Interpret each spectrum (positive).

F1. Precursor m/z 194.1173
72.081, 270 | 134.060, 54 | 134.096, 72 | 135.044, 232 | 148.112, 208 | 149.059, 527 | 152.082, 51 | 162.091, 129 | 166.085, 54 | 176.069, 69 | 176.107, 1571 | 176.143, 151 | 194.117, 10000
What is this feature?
Likely formula C11H15NO2 ([M+H]+, ion C11H16NO2+). Confidence 0.82. Observed at 0.6 min.
Peaks: 194.117: C11H16NO2+ (precursor); 176.107: C11H14NO+ (H2O lost); 162.091: C10H12NO+ (CH4O lost); 149.059: C9H9O2+ (C2H7N lost); 148.112: C10H14N+ (CH2O2 lost); 135.044: C8H7O2+ (C3H9N lost); 134.096: C9H12N+ (C2H4O2 lost); 72.081: C4H10N+

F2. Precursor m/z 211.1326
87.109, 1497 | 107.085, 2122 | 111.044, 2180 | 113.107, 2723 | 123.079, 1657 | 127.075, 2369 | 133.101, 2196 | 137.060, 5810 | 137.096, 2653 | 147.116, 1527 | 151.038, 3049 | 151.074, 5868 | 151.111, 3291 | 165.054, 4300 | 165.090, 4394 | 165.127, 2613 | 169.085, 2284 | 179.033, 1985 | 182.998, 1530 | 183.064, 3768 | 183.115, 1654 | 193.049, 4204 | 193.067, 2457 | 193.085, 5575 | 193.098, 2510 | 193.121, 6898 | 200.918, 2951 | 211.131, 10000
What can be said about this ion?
Ion formula C12H19O3+; adduct and structure open. Confidence 0.99. Observed at 0.9 min.
Peaks: 211.131: C12H19O3+ (precursor); 193.121: C12H17O2+ (H2O lost); 169.085: C9H13O3+ (C3H6 lost); 165.127: C11H17O+ (CH2O2 lost); 165.090: C10H13O2+ (C2H6O lost); 151.111: C10H15O+ (C2H4O2 lost); 151.074: C9H11O2+ (C3H8O lost); 147.116: C11H15+ (CH2O2 + H2O lost); 137.096: C9H13O+ (C3H6O2 lost); 137.060: C8H9O2+ (C4H10O lost); 133.101: C10H13+ (C2H6O3 lost); 127.075: C7H11O2+ (C5H8O lost); 123.079: C8H11O+ (C4H8O2 lost); 111.044: C6H7O2+; 107.085: C8H11+

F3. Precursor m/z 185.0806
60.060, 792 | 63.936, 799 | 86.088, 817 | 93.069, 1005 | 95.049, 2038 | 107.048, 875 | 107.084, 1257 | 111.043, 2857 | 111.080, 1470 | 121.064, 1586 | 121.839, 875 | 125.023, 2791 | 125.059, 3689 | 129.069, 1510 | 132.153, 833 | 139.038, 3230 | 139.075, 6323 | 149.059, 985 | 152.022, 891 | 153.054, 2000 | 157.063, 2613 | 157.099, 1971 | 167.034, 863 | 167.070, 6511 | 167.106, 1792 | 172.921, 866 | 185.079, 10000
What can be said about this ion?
Likely formula C9H12O4 ([M+H]+, ion C9H13O4+). Confidence 0.82. Observed at 1.6 min.
Peaks: 185.079: C9H13O4+ (precursor); 167.070: C9H11O3+ (H2O lost); 153.054: C8H9O3+ (CH4O lost); 149.059: C9H9O2+ (2 H2O lost); 139.075: C8H11O2+ (CH2O2 lost); 139.038: C7H7O3+ (C2H6O lost); 125.059: C7H9O2+ (C2H4O2 lost); 125.023: C6H5O3+ (C3H8O lost); 121.064: C8H9O+ (CH2O2 + H2O lost); 111.080: C7H11O+ (C2H2O3 lost); 111.043: C6H7O2+ (C3H6O2 lost); 107.084: C8H11+ (CH2O4 lost); 107.048: C7H7O+ (C2H6O3 lost); 95.049: C6H7O+ (C3H6O3 lost); 93.069: C7H9+ (C2H4O4 lost)

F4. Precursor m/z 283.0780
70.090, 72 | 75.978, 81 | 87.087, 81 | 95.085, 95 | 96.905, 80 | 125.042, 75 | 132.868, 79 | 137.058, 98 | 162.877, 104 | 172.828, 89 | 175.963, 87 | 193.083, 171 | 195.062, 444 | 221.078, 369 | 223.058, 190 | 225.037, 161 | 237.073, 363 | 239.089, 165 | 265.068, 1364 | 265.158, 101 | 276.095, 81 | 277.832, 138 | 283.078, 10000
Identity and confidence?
Likely formula C11H16O7 ([M+Na]+, ion C11H16NaO7+). Confidence 0.95. Observed at 1.9 min.
Peaks: 283.078: C11H16NaO7+ (precursor); 265.068: C11H14NaO6+ (H2O lost); 239.089: C10H16NaO5+ (CO2 lost); 237.073: C10H14NaO5+ (CH2O2 lost); 223.058: C11H11O5+ (H5NaO2 lost); 221.078: C10H14NaO4+ (CH2O3 lost); 195.062: C8H12NaO4+ (C3H4O3 lost); 193.083: C9H14NaO3+ (C2H2O4 lost); 137.058: C6H10NaO2+; 95.085: C7H11+

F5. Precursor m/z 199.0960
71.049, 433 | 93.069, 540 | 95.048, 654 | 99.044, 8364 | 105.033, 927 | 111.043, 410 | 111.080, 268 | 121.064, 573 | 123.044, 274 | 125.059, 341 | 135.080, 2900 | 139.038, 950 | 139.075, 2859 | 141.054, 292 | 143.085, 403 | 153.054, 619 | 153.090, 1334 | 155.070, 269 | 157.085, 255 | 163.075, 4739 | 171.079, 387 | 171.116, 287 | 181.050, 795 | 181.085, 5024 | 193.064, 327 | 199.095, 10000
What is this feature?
Likely formula C10H14O4 ([M+H]+, ion C10H15O4+). Confidence 0.86. Observed at 2.2 min.
Ranked candidates for C10H14O4 [M+H]+: 1-(2-methyl-5-oxooxolan-2-yl)pentane-1,4-dione, CC(=O)CCC(=O)C1(C)CCC(=O)O1: 0.20; something else: 0.80
Peaks: 199.095: C10H15O4+ (precursor); 181.085: C10H13O3+ (H2O lost); 163.075: C10H11O2+ (2 H2O lost); 153.090: C9H13O2+ (CH2O2 lost); 153.054: C8H9O3+ (C2H6O lost); 139.075: C8H11O2+ (C2H4O2 lost); 139.038: C7H7O3+ (C3H8O lost); 135.080: C9H11O+ (CH2O2 + H2O lost); 125.059: C7H9O2+ (C3H6O2 lost); 121.064: C8H9O+ (C2H6O3 lost); 111.043: C6H7O2+ (C4H8O2 lost); 105.033: C7H5O+ (C3H10O3 lost); 99.044: C5H7O2+; 95.048: C6H7O+; 93.069: C7H9+; 71.049: C4H7O+

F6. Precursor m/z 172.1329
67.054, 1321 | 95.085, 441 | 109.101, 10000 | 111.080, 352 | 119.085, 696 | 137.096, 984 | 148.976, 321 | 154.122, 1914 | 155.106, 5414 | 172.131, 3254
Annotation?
Ion formula C9H18NO2+; adduct and structure open. Confidence 1.00. Observed at 3.7 min.
Peaks: 172.131: C9H18NO2+ (precursor); 155.106: C9H15O2+ (NH3 lost); 154.122: C9H16NO+ (H2O lost); 137.096: C9H13O+ (H2O + NH3 lost); 119.085: C9H11+ (2 H2O + NH3 lost); 109.101: C8H13+ (CH5NO2 lost); 95.085: C7H11+ (C2H7NO2 lost); 67.054: C5H7+

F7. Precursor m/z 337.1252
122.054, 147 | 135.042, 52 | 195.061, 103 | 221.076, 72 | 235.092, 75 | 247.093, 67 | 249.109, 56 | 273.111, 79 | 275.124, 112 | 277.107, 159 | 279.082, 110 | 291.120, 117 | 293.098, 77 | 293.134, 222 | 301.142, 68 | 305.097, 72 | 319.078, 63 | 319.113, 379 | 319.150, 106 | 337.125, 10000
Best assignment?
Likely formula C15H22O7 ([M+Na]+, ion C15H22NaO7+). Confidence 0.97. Observed at 3.8 min.
Peaks: 337.125: C15H22NaO7+ (precursor); 319.113: C15H20NaO6+ (H2O lost); 293.134: C14H22NaO5+ (CO2 lost); 293.098: C13H18NaO6+ (C2H4O lost); 291.120: C14H20NaO5+ (CH2O2 lost); 277.107: C15H17O5+ (H5NaO2 lost); 275.124: C14H20NaO4+ (CH2O3 lost); 249.109: C12H18NaO4+ (C3H4O3 lost); 247.093: C12H16NaO4+ (C3H6O3 lost)

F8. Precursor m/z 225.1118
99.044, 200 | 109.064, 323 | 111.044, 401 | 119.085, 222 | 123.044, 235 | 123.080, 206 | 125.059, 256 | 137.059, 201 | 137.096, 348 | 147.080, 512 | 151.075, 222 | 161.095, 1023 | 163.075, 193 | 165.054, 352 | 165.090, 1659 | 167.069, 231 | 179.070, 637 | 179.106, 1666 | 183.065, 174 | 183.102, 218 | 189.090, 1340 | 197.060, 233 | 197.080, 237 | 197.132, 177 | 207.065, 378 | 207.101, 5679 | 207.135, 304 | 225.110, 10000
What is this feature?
Likely formula C12H16O4 ([M+H]+, ion C12H17O4+). Confidence 0.92. Observed at 3.8 min.
Peaks: 225.110: C12H17O4+ (precursor); 207.101: C12H15O3+ (H2O lost); 197.080: C10H13O4+ (C2H4 lost); 189.090: C12H13O2+ (2 H2O lost); 179.106: C11H15O2+ (CH2O2 lost); 179.070: C10H11O3+ (C2H6O lost); 167.069: C9H11O3+ (C3H6O lost); 165.090: C10H13O2+ (C2H4O2 lost); 165.054: C9H9O3+ (C3H8O lost); 161.095: C11H13O+ (CH2O2 + H2O lost); 147.080: C10H11O+ (C2H6O3 lost); 137.096: C9H13O+ (C3H4O3 lost); 125.059: C7H9O2+; 123.044: C7H7O2+; 111.044: C6H7O2+; 109.064: C7H9O+

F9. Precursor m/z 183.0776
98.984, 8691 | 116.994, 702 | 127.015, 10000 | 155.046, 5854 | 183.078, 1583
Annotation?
Best structure, with high confidence: Triethyl phosphate, CCOP(=O)(OCC)OCC (C6H15O4P, [M+H]+). Confidence 0.97. Observed at 4.8 min.
Ranked candidates for C6H15O4P [M+H]+: Triethyl phosphate, CCOP(=O)(OCC)OCC: 0.97; something else: 0.03
Peaks: 183.078: C6H16O4P+ (precursor); 155.046: C4H12O4P+ (C2H4 lost); 127.015: C2H8O4P+ (C4H8 lost); 98.984: H4O4P+ (C6H12 lost)

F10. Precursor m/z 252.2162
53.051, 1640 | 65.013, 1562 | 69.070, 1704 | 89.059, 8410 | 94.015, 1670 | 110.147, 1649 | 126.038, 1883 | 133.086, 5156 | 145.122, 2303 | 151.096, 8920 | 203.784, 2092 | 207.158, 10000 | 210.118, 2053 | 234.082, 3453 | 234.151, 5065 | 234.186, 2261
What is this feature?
Likely formula C12H26O4 ([M+NH4]+, ion C12H30NO4+). Likely class: Organooxygen compounds. Confidence 0.90. Observed at 4.8 min.
Peaks: 207.158: C10H23O4+ (C2H7N lost); 151.096: C6H15O4+; 133.086: C6H13O3+; 89.059: C4H9O2+; 69.070: C5H9+

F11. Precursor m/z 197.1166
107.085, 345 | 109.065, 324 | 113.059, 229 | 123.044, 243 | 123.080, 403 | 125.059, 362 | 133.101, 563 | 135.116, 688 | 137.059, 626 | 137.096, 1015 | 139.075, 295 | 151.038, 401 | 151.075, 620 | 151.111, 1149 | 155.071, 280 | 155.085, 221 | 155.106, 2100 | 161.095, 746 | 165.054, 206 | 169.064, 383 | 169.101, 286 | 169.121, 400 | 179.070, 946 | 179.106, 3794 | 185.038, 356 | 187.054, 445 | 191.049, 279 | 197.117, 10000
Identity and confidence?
Likely formula C11H16O3 ([M+H]+, ion C11H17O3+). Confidence 0.90. Observed at 4.8 min.
Ranked candidates for C11H16O3 [M+H]+: Loliolide, CC1(C)CC(O)CC2(C)OC(=O)C=C12: 0.21; something else: 0.79
Peaks: 197.117: C11H17O3+ (precursor); 179.106: C11H15O2+ (H2O lost); 169.121: C10H17O2+ (CO lost); 161.095: C11H13O+ (2 H2O lost); 155.106: C9H15O2+ (C2H2O lost); 155.071: C8H11O3+ (C3H6 lost); 151.111: C10H15O+ (CH2O2 lost); 151.075: C9H11O2+ (C2H6O lost); 139.075: C8H11O2+ (C3H6O lost); 137.096: C9H13O+ (C2H4O2 lost); 137.059: C8H9O2+ (C3H8O lost); 135.116: C10H15+ (CH2O3 lost); 133.101: C10H13+ (CH2O2 + H2O lost); 125.059: C7H9O2+ (C4H8O lost); 123.080: C8H11O+ (C3H6O2 lost); 123.044: C7H7O2+ (C4H10O lost); 113.059: C6H9O2+ (C5H8O lost); 109.065: C7H9O+ (C4H8O2 lost); 107.085: C8H11+ (C3H6O3 lost)

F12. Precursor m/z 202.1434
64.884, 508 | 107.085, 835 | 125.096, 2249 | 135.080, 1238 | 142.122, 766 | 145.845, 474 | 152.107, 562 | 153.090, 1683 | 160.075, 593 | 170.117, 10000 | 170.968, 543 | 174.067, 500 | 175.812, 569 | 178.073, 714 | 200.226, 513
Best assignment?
Likely formula C10H19NO3 ([M+H]+, ion C10H20NO3+). Likely class: Fatty Acyls. Confidence 0.93. Observed at 4.9 min.
Ranked candidates for C10H19NO3 [M+H]+: methyl 9-amino-9-oxononanoate, COC(=O)CCCCCCCC(N)=O: 0.42; 10-amino-10-oxodecanoic acid, NC(=O)CCCCCCCCC(=O)O: 0.03; 8-amino-3,6-dimethyl-8-oxooctanoic acid, CC(CCC(C)CC(=O)O)CC(N)=O: 0.03; something else: 0.52
Peaks: 170.117: C9H16NO2+ (CH4O lost); 153.090: C9H13O2+ (CH7NO lost); 152.107: C9H14NO+ (CH6O2 lost); 142.122: C8H16NO+ (C2H4O2 lost); 135.080: C9H11O+ (CH9NO2 lost); 125.096: C8H13O+ (C2H7NO2 lost); 107.085: C8H11+ (C2H9NO3 lost)

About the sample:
Source given for the study: environmental samples
Instrument: LTQ Orbitrap Elite
Sample metadata: setting: coastal air; method: LC-MS/MS positive mode, LTQ Orbitrap Elite; material: aerosol; latitude and longitude as deposited: 32.87 N, 117.25 W
Title: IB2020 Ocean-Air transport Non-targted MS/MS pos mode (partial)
